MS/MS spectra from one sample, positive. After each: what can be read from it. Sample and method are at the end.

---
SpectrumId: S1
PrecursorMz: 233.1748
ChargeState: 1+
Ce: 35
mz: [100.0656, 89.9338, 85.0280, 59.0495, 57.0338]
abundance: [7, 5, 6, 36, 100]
Composition C12H25O4+; not identified further. Estimated probability 0.98. RT = 939 s.
Peak assignments: 57.0338: C3H5O+; 59.0495: C3H7O+; 85.0280: C4H5O2+
Ranked candidates: CC=COC(C)COCC(C)OCC(C)O as [M+H]+ (in silico): 7%; Tetrapropylene glycol, CC(O)COC(C)COC(C)COC(C)CO as [M+H-H2O]+: 5%; 3-[3-(3-prop-2-enoxypropoxy)propoxy]propan-1-ol, C=CCOCCCOCCCOCCCO as [M+H]+: 5%; CCCCOC(OCCCC)C(C)C(=O)O as [M+H]+ (in silico): 3%; none of these: 80%

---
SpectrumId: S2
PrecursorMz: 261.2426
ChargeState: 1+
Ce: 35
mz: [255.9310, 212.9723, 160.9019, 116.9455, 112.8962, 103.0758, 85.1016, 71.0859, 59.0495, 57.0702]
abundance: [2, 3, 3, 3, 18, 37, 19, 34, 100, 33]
Likely formula C15H32O3 ([M+H]+, ion C15H33O3+). Class: Organooxygen compounds. Estimated probability 0.97. RT = 939 s.
Peak assignments: 57.0702: C4H9+; 59.0495: C3H7O+; 71.0859: C5H11+; 85.1016: C6H13+; 103.0758: C5H11O2+
Ranked candidates for C15H32O3 [M+H]+: 1-[2-(2-methoxyethoxy)ethoxy]decane, CCCCCCCCCCOCCOCCOC: 45%; none of these: 55%

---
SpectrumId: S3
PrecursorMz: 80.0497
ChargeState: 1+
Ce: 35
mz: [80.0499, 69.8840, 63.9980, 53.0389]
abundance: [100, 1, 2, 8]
Composition C5H6N+; not identified further. May be an in-source fragment. Estimated probability 0.95. RT = 939 s.
Peak assignments: 53.0389: C4H5+; 80.0499: C5H6N+ precursor

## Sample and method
Organism: Vibrio cholerae
Mass spectrometer: Thermo Fusion Orbitrap
Study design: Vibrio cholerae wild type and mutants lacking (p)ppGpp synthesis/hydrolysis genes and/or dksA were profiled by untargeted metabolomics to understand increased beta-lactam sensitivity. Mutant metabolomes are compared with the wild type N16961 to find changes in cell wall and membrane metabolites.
Material: bacterial cells
Strain: N16961 background
Method: hilic pos
Title: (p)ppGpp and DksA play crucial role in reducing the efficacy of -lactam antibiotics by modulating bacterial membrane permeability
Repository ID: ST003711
